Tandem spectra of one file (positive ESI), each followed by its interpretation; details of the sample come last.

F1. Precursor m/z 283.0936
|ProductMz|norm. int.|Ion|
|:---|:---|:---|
|128.0634|6.5||
|131.0484|79.4|C9H7O+|
|132.0521|12.3||
|144.0542|6.7||
|147.0352|8.3||
|159.0429|15.1|C10H7O2+|
|160.0428|7.5||
|173.0593|23.8|C11H9O2+|
|175.0382|14.8|C10H7O3+|
|177.0485|12.6||
|187.0378|10.6|C11H7O3+ (loss of C4H9NaO)|
|189.0541|100.0|C11H9O3+ (loss of C4H7NaO)|
|190.0576|19.3||
|201.0536|12.3|C12H9O3+ (loss of C3H7NaO)|
|203.0698|6.7|C12H11O3+ (loss of C3H5NaO)|
|213.0531|10.4||
|243.1005|13.2|C15H15O3+ (loss of HNaO)|
|283.0936|66.3|C15H16NaO4+ precursor|
Identity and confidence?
Ion C15H16NaO4+, likely [M+Na]+ of C15H16O4; structure open. Elutes at 5.3 min.
Possible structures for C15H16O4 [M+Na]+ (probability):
0.27 Meranzin, COc1ccc2ccc(=O)oc2c1CC1OC1(C)C
0.18 Auraptenol, C=C(C)C(O)Cc1c(OC)ccc2ccc(=O)oc12
0.07 Micromarin F, COc1ccc2ccc(=O)oc2c1CC=C(C)CO
0.04 8-(1-hydroxy-3-methylbut-2-en-2-yl)-7-methoxychromen-2-one, COc1ccc2ccc(=O)oc2c1C(CO)=C(C)C
0.44 none of these

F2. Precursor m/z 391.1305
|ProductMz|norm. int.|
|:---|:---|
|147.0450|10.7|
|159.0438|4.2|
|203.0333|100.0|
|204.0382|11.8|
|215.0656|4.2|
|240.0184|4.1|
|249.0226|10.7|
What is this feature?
No annotation. Elutes at 6.7 min.

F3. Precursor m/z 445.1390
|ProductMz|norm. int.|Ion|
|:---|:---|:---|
|148.9970|100.0|C2H7NaO4P+|
|167.0078|6.0|C2H9NaO5P+|
|175.1092|3.3||
|185.0211|7.8||
|215.0442|8.8|C7H13NaO4P+|
|216.0509|5.6||
|248.0416|9.7||
|283.1064|17.4|C12H21NaO4P+|
|284.1135|11.4||
|316.1032|3.0||
|319.1300|34.4||
|320.1341|6.6||
|337.1407|20.3|C19H22NaO4+|
|338.1460|4.6||
|445.1388|71.0|C21H27NaO7P+ precursor|
Which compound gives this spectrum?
Ion C21H27NaO7P+, likely [M+Na]+ of C21H27O7P; structure open. Elutes at 6.1 min.
Possible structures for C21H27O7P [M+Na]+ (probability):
0.17 CCOP(=O)(O)OCC(C)=CCCC(C)=CCOc1ccc2ccc(=O)oc2c1 (in silico)
0.83 none of these

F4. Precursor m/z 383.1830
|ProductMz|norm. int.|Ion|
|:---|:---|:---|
|135.0759|1.1||
|135.1178|1.6||
|177.1244|4.9|C10H18NaO+|
|185.0210|28.0|C9H6NaO3+|
|186.0230|3.0||
|195.0658|1.0||
|200.0220|1.1||
|203.0298|2.1||
|209.0281|0.8||
|221.1504|13.7|C12H22NaO2+|
|222.1587|5.2||
|223.1611|0.9||
|254.1487|1.6||
|283.0505|1.1||
|383.1833|100.0|C21H28NaO5+ precursor|
What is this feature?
Ion C21H28NaO5+, likely [M+Na]+ of C21H28O5; structure open. Elutes at 6.4 min.
Possible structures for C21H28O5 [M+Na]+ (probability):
0.45 7'-O-Ethylmarmi, CCOC(C)(C)C(O)CCC(C)=CCOc1ccc2ccc(=O)oc2c1
0.03 CCOC(CCC(C)=CCOc1ccc2ccc(=O)oc2c1)C(C)(C)O (in silico)
0.52 none of these

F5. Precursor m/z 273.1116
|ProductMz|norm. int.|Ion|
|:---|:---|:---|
|133.0636|15.7|C9H9O+|
|161.0593|100.0|C10H9O2+|
|173.0595|16.6|C11H9O2+|
|175.0747|12.8|C11H11O2+ (loss of C5H6O2)|
|188.0452|13.5||
|189.0559|34.4||
|202.0603|16.9||
|203.0704|36.4|C12H11O3+ (loss of C4H6O)|
|205.0489|25.2|C11H9O4+ (loss of C5H8)|
|215.0696|22.5|C13H11O3+ (loss of C3H6O)|
|217.0491|13.3|C12H9O4+ (loss of C4H8)|
|219.0651|97.5|C12H11O4+ (loss of C4H6)|
|220.0698|12.4||
|227.0679|30.1||
|229.0488|50.8|C13H9O4+ (loss of C3H8)|
|230.0551|15.8||
|231.0626|12.4||
|243.0648|94.6|C14H11O4+ (loss of C2H6)|
What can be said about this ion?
The ion is C16H17O4+. Elutes at 5.3 min.

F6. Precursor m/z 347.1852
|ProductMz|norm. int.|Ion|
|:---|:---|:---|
|93.0707|7.4||
|107.0494|3.1||
|107.0863|10.2|C8H11+|
|119.0487|3.1||
|135.1168|21.6|C10H15+|
|153.1273|17.9|C10H17O+|
|163.0388|100.0|C9H7O3+|
|164.0419|9.0||
|175.0384|7.7|C10H7O3+|
|199.0377|5.1||
|213.0541|3.5||
What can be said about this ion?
Ion C20H27O5+, likely [M+H]+ of C20H26O5; structure open. Elutes at 6.0 min.
Possible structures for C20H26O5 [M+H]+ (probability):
0.46 COC(C)(C)C(O)CCC(C)=CCOc1ccc2ccc(=O)oc2c1
0.54 none of these

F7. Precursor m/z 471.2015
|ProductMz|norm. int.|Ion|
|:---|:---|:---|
|95.0131|11.1|C5H3O2+|
|105.0705|11.8|C8H9+|
|107.0858|10.5|C8H11+|
|133.0662|10.3||
|147.1171|11.7|C11H15+|
|161.0597|100.0|C10H9O2+|
|173.0929|9.8||
|187.0766|9.5||
|201.0888|8.9||
|203.1791|13.3|C15H23+|
|205.0508|17.8||
|213.0935|9.9||
|339.1919|11.8||
|367.1899|11.4|C23H27O4+|
|407.1883|8.9||
|425.1941|80.6|C25H29O6+ (loss of CH2O2)|
|426.2003|20.6||
|471.1977|11.2|C26H31O8+ precursor|
Best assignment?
Limonin, CC1(C)OC2CC(=O)OCC23C1CC(=O)C1(C)C3CCC2(C)C(c3ccoc3)OC(=O)C3OC321 or a close isomer (C26H30O8, [M+H]+). Elutes at 5.5 min.
Possible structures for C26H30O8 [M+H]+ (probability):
0.42 Limonin, CC1(C)OC2CC(=O)OCC23C1CC(=O)C1(C)C3CCC2(C)C(c3ccoc3)OC(=O)C3OC321
0.58 none of these

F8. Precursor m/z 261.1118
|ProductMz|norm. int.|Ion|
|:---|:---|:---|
|103.0537|10.2|C8H7+|
|131.0490|100.0|C9H7O+|
|132.0536|8.8||
|159.0425|7.0||
|161.0601|5.6|C10H9O2+|
|189.0546|83.5|C11H9O3+ (loss of C4H8O)|
|190.0572|8.6||
Which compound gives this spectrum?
The ion is C15H17O4+. Elutes at 7.1 min.

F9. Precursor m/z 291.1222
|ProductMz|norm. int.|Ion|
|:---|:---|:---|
|105.0693|3.1||
|131.0488|8.6|C9H7O+|
|133.0634|11.0||
|146.0360|3.1||
|161.0591|69.8|C10H9O2+|
|162.0625|7.8||
|189.0545|17.1|C11H9O3+|
|190.0577|3.1||
|207.0643|6.6|C11H11O4+ (loss of C5H8O)|
|219.0645|100.0|C12H11O4+ (loss of C4H8O)|
|220.0673|12.1||
Annotation?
Ion C16H19O5+, likely [M+H]+ of C16H18O5; structure open. Elutes at 5.3 min.
Possible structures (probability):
0.15 Isosibiricin, COc1cc(OC)c2ccc(=O)oc2c1CC(=O)C(C)C as [M+H]+
0.04 Sibiricin, COc1cc(OC)c2ccc(=O)oc2c1CC1OC1(C)C as [M+H]+
0.03 Isomexoticin, COc1cc(OC)c2ccc(=O)oc2c1CC(O)C(C)(C)O as [M+H-H2O]+
0.78 none of these

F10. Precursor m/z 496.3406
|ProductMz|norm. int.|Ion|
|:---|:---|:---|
|104.1077|21.5|C5H14NO+|
|124.9986|6.4|C2H6O4P+|
|184.0732|100.0|C5H15NO4P+|
|185.0770|5.0||
|218.9908|3.3||
|313.2773|3.9||
|478.3323|6.6||
|496.3427|20.2|C24H51NO7P+ precursor|
What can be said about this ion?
Lipid: LPC 16:0 (C24H50NO7P, [M+H]+). Elutes at 7.0 min.

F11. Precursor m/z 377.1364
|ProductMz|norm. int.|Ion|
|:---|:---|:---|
|107.0859|4.1|C8H11+|
|135.1165|7.7|C10H15+|
|153.1277|5.3|C10H17O+|
|163.0385|25.1|C9H7O3+|
|224.0079|100.0||
|225.0148|53.6|C11H6NaO4+|
|226.0179|4.0||
|242.0166|9.7||
|243.0244|5.6||
|295.0110|6.4||
|377.1361|9.5|C21H22NaO5+ precursor|
Which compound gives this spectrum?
Ion C21H22NaO5+, likely [M+Na]+ of C21H22O5; structure open. Elutes at 6.4 min.
Possible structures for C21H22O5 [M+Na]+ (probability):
0.07 CC(=CCOc1c2occc2cc2ccc(=O)oc12)CCC1OC1(C)C
0.07 Epoxybergamottin, CC(=CCOc1c2ccoc2cc2oc(=O)ccc12)CCC1OC1(C)C
0.05 Lansiumarin C, C=C(C)C(O)CCC(C)=CCOc1c2occc2cc2ccc(=O)oc12
0.03 CC(=CCOc1c2occc2cc2ccc(=O)oc12)CCCC1(C)CO1
0.03 CC=C(COc1c2ccoc2cc2oc(=O)ccc12)CC(O)C=C(C)C
0.75 none of these

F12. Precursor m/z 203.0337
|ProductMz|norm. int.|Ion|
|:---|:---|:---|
|91.0549|18.9||
|119.0491|12.5|C8H7O+ (loss of C3O3)|
|131.0489|20.9|C9H7O+ (loss of C2O3)|
|147.0435|100.0|C9H7O2+ (loss of C2O2)|
|148.0474|7.5||
|159.0433|10.4|C10H7O2+ (loss of CO2)|
|175.0380|3.9||
|203.0336|31.2|C11H7O4+ precursor|
Which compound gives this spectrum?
The ion is C11H7O4+. Likely class: Coumarins and derivatives. Elutes at 6.3 min.

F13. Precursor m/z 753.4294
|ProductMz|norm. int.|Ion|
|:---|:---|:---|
|198.1238|22.2|C9H16N3O2+|
|217.1333|24.6|C13H17N2O+|
|226.1185|100.0|C10H16N3O3+|
|227.1207|12.6||
|245.1272|31.9|C14H17N2O2+|
|339.2026|54.4||
|396.2236|84.3|C18H30N5O5+|
|397.2264|17.9||
|470.2396|32.6|C24H32N5O5+|
|481.3127|35.0|C23H41N6O5+|
|509.3061|53.2||
|510.3086|17.2||
|583.3229|18.6|C30H43N6O6+|
|612.3474|13.5|C31H46N7O6+|
|640.3456|56.0||
|641.3483|23.8||
|725.4348|30.2|C37H57N8O7+ (loss of CO)|
|753.4284|86.0|C38H57N8O8+ precursor|
What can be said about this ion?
Ion C38H57N8O8+, likely [M+H]+ of C38H56N8O8; structure open. Likely class: Carboxylic acids and derivatives. Elutes at 5.3 min.

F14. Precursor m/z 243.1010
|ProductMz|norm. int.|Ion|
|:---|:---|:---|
|103.0544|15.5|C8H7+|
|115.0543|9.6|C9H7+|
|117.0702|9.2|C9H9+|
|128.0619|10.6|C10H8+•|
|129.0695|7.6|C10H9+|
|131.0489|100.0|C9H7O+|
|132.0515|7.0||
|145.0642|12.0|C10H9O+ (loss of C5H6O2)|
|159.0437|19.2|C10H7O2+ (loss of C5H8O)|
|171.0439|7.5|C11H7O2+ (loss of C4H8O)|
|173.0589|14.2|C11H9O2+ (loss of C4H6O)|
|175.0383|10.2|C10H7O3+ (loss of C5H8)|
|185.0591|13.4|C12H9O2+ (loss of C3H6O)|
|187.0385|6.6|C11H7O3+ (loss of C4H8)|
|189.0543|39.5|C11H9O3+ (loss of C4H6)|
|199.0387|8.3|C12H7O3+ (loss of C3H8)|
|201.0537|7.4|C12H9O3+ (loss of C3H6)|
|213.0541|14.9|C13H9O3+ (loss of C2H6)|
Best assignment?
The ion is C15H15O3+. Elutes at 5.3 min.

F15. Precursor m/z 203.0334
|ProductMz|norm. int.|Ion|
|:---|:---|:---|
|91.0549|17.8||
|119.0491|12.5|C8H7O+ (loss of C3O3)|
|131.0488|18.6|C9H7O+ (loss of C2O3)|
|147.0436|100.0|C9H7O2+ (loss of C2O2)|
|148.0471|7.0||
|159.0439|10.5|C10H7O2+ (loss of CO2)|
|175.0384|3.7||
|203.0333|33.9|C11H7O4+ precursor|
What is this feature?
The ion is C11H7O4+. Elutes at 5.6 min.

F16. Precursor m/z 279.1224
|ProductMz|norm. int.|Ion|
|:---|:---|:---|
|103.0545|3.2||
|131.0481|43.7|C9H7O+|
|132.0524|5.0||
|159.0423|7.4||
|161.0589|4.8|C10H9O2+|
|189.0543|100.0|C11H9O3+ (loss of C4H10O2)|
|190.0575|11.6||
|243.1027|7.0||
What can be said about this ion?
[M+H]+, C15H18O5, COc1ccc2ccc(=O)oc2c1CC(O)C(C)(C)O, Meranzin [level 2]. Elutes at 5.4 min.

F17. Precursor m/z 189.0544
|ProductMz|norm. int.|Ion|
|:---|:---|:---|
|102.0457|3.7||
|103.0547|52.1|C8H7+ (loss of C3H2O3)|
|105.0449|7.3||
|131.0490|100.0|C9H7O+ (loss of C2H2O2)|
|132.0525|8.3||
|151.0348|3.2||
|189.0546|14.4|C11H9O3+ precursor|
Which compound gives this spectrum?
The ion is C11H9O3+. Possibly formed in the source. Elutes at 5.4 min.

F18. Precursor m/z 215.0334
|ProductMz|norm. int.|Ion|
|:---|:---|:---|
|103.0544|11.4||
|115.0539|3.2||
|131.0485|100.0|C9H7O+ (loss of C3O3)|
|132.0518|6.8||
|159.0435|51.0|C10H7O2+ (loss of C2O2)|
|160.0470|4.1||
|187.0388|32.8|C11H7O3+ (loss of CO)|
|188.0423|3.9||
|215.0336|11.0|C12H7O4+ precursor|
What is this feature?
Ion C12H7O4+, likely [M+H]+ of C12H6O4; structure open. Elutes at 6.7 min.
Possible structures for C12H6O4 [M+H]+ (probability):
0.34 pyrano[3,2-h]chromene-2,9-dione, O=c1ccc2ccc3ccc(=O)oc3c2o1
0.09 7-oxofuro[3,2-g]chromene-2-carbaldehyde, O=Cc1cc2cc3ccc(=O)oc3cc2o1
0.08 4,7-dihydroxyacenaphthylene-1,2-dione, O=C1C(=O)c2cc(O)cc3cc(O)cc1c23
0.07 3-(5-oxofuran-2-ylidene)-1-benzofuran-2-one, O=C1C=CC(=C2C(=O)Oc3ccccc32)O1
0.04 3,7-dimethylidenefuro[2,3-f][1]benzofuran-2,6-dione, C=C1C(=O)Oc2cc3c(cc21)OC(=O)C3=C
0.38 none of these

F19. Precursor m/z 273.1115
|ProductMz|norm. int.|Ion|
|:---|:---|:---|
|133.0662|23.0||
|161.0597|100.0|C10H9O2+|
|173.0594|17.7|C11H9O2+|
|175.0733|12.7||
|177.0530|15.0||
|188.0461|15.8|C11H8O3+•|
|189.0540|16.3|C11H9O3+ (loss of C5H8O)|
|203.0679|22.5||
|205.0500|21.1|C11H9O4+ (loss of C5H8)|
|215.0698|16.7|C13H11O3+ (loss of C3H6O)|
|219.0646|98.4|C12H11O4+ (loss of C4H6)|
|227.0694|23.9|C14H11O3+ (loss of C2H6O)|
|229.0501|33.3|C13H9O4+ (loss of C3H8)|
|230.0553|17.4||
|231.0653|13.7|C13H11O4+ (loss of C3H6)|
|242.0931|16.3|C15H14O3+•|
|243.0654|81.4|C14H11O4+ (loss of C2H6)|
|273.1136|14.0|C16H17O4+ precursor|
Identity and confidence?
The ion is C16H17O4+. Elutes at 5.7 min.

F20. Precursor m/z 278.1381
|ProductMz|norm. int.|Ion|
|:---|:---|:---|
|131.0487|39.1|C9H7O+|
|132.0518|3.4||
|159.0437|7.1|C10H7O2+|
|177.0511|5.1||
|189.0541|100.0|C11H9O3+ (loss of C4H11NO)|
|190.0578|10.2||
|243.1015|5.8|C15H15O3+ (loss of H2O + NH3)|
Identity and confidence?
Ion C15H20NO4+, likely [M+NH4]+ of C15H16O4; structure open. Likely class: Coumarins and derivatives. Elutes at 5.4 min.
Possible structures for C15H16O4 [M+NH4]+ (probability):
0.28 Isomeranzin, COc1ccc2ccc(=O)oc2c1CC(=O)C(C)C
0.07 Meranzin, COc1ccc2ccc(=O)oc2c1CC1OC1(C)C
0.65 none of these

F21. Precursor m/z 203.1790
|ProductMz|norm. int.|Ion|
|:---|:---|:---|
|79.0536|16.8|C6H7+|
|81.0716|35.7||
|91.0546|52.2|C7H7+|
|93.0704|29.4|C7H9+|
|95.0858|36.4|C7H11+|
|105.0695|98.2|C8H9+ (loss of C7H14)|
|107.0850|51.0|C8H11+ (loss of C7H12)|
|109.1008|47.7|C8H13+ (loss of C7H10)|
|117.0704|15.4|C9H9+ (loss of C6H14)|
|119.0854|100.0|C9H11+ (loss of C6H12)|
|121.1017|20.7|C9H13+ (loss of C6H10)|
|131.0872|11.9||
|133.1003|39.5|C10H13+ (loss of C5H10)|
|145.1029|17.3||
|147.0442|67.6||
|147.1167|99.4|C11H15+ (loss of C4H8)|
|161.1319|21.1|C12H17+ (loss of C3H6)|
|203.1768|18.8|C15H23+ precursor|
Annotation?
The ion is C15H23+. Elutes at 6.8 min.

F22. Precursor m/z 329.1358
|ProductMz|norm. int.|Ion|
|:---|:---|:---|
|131.0502|0.6||
|187.0395|1.1|C11H7O3+|
|189.0546|1.8|C11H9O3+|
|190.0608|0.6||
|229.0835|0.8|C12H14NaO3+|
|237.0558|0.6||
|255.0641|0.6||
|257.0785|1.3|C13H14NaO4+ (loss of C4H8O)|
|263.0745|0.9||
|283.0938|16.6|C15H16NaO4+ (loss of C2H6O)|
|284.0979|1.9||
|329.1354|100.0|C17H22NaO5+ precursor|
Which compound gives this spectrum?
Ion C17H22NaO5+, likely [M+Na]+ of C17H22O5; structure open. Elutes at 5.4 min.
Possible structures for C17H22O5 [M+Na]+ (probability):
0.36 CCOC(C)(C)C(O)Cc1c(OC)ccc2ccc(=O)oc12
0.05 8-(2-ethoxy-3-hydroxy-3-methylbutyl)-7-methoxychromen-2-one, CCOC(Cc1c(OC)ccc2ccc(=O)oc12)C(C)(C)O
0.59 none of these

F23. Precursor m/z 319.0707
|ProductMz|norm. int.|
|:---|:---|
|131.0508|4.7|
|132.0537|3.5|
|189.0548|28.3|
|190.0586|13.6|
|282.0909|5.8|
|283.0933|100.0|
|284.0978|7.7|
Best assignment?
Unknown. Elutes at 5.5 min.

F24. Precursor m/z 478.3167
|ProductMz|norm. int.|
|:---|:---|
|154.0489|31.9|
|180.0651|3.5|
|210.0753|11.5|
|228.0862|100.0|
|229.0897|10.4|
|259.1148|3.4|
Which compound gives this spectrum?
Unknown. Elutes at 5.8 min.

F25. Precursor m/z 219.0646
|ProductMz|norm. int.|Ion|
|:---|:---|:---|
|79.0555|4.3||
|89.0388|4.2|C7H5+|
|90.0474|5.9||
|103.0549|15.9|C8H7+|
|105.0698|11.4|C8H9+|
|118.0412|51.9|C8H6O+•|
|119.0452|4.8||
|131.0496|4.6||
|133.0644|44.9|C9H9O+ (loss of C3H2O3)|
|146.0355|44.4|C9H6O2+•|
|147.0405|4.4||
|161.0593|100.0|C10H9O2+ (loss of C2H2O2)|
|162.0630|8.1||
|174.0310|3.6||
|176.0456|5.2||
|191.0690|4.4||
|202.0253|6.8||
|219.0654|15.0|C12H11O4+ precursor|
Which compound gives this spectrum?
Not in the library, but it fragments like Anhydrobrazilic Acid (COc1ccc2c(=O)c(CC(=O)O)coc2c1) offset by -15.9949 = -O. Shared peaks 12, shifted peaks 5. So [M+H]+ of C12H10O4. Reads as one oxygen fewer (a deoxy form). Treat the relationship as a lead only. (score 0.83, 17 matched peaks) May be an in-source fragment of F19. Elutes at 5.7 min.

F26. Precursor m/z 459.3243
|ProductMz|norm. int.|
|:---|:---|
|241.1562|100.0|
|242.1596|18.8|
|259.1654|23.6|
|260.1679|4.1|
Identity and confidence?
Unassigned. Elutes at 6.7 min.

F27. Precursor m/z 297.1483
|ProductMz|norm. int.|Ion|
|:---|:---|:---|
|91.0557|16.3||
|93.0705|29.1|C7H9+|
|107.0855|48.3|C8H11+|
|135.1170|37.2|C10H15+|
|147.0438|19.3|C9H7O2+|
|163.0390|100.0|C9H7O3+|
|164.0420|8.3||
|171.0446|8.5|C11H7O2+|
|173.0594|8.6|C11H9O2+|
|175.0398|78.7||
|176.0412|11.6||
|187.0394|10.9|C11H7O3+|
|189.0546|22.4|C11H9O3+|
|199.0375|39.8||
|201.0551|15.2|C12H9O3+ (loss of C7H12)|
|213.0539|25.8|C13H9O3+ (loss of C6H12)|
|227.0722|12.0||
|241.0855|9.3|C15H13O3+ (loss of C4H8)|
Which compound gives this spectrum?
The ion is C19H21O3+. Elutes at 6.0 min.

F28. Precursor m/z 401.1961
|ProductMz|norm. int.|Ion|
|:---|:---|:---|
|107.0851|5.0|C8H11+|
|135.1158|9.2|C10H15+|
|147.0432|4.0|C9H7O2+|
|153.1272|12.7|C10H17O+|
|159.0433|3.3||
|203.0332|100.0|C11H7O4+|
|204.0369|11.7||
|215.0322|7.0||
Which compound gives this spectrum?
Ion C23H29O6+, likely [M+H]+ of C23H28O6; structure open. Elutes at 6.8 min.
Possible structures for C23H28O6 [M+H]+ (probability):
0.28 CCOC(C)(C)C(O)CCC(C)=CCOc1c2ccoc2cc2oc(=O)ccc12
0.72 none of these

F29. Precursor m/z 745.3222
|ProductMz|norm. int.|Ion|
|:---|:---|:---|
|135.1165|10.4|C10H15+|
|153.1270|39.0|C10H17O+|
|154.1304|4.4||
|203.0334|100.0|C11H7O4+|
|204.0368|11.4||
|215.0334|7.9|C12H7O4+|
|337.1432|3.5||
Annotation?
The ion is C42H49O12+. Likely class: Coumarins and derivatives. Elutes at 5.6 min.
Possible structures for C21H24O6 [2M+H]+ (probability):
0.30 6',7'-Dihydroxybergamottin, CC(=CCOc1c2ccoc2cc2oc(=O)ccc12)CCC(O)C(C)(C)O
0.28 CC(=CCOc1c2occc2cc2ccc(=O)oc12)CCC(O)C(C)(C)O
0.42 none of these

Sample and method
Source given for the study: food metagenome
Instrument: maXis
Sample metadata: method: C18 reverse phase UHPLC, ESI positive, Bruker maXis impact HD; extract: ethanol-water (19:1); food category: food_source_plant; material: Pomelo_peel; setting: solid material, frozen
Project: GFOP - Food - Beverage - Data set 1
Keywords: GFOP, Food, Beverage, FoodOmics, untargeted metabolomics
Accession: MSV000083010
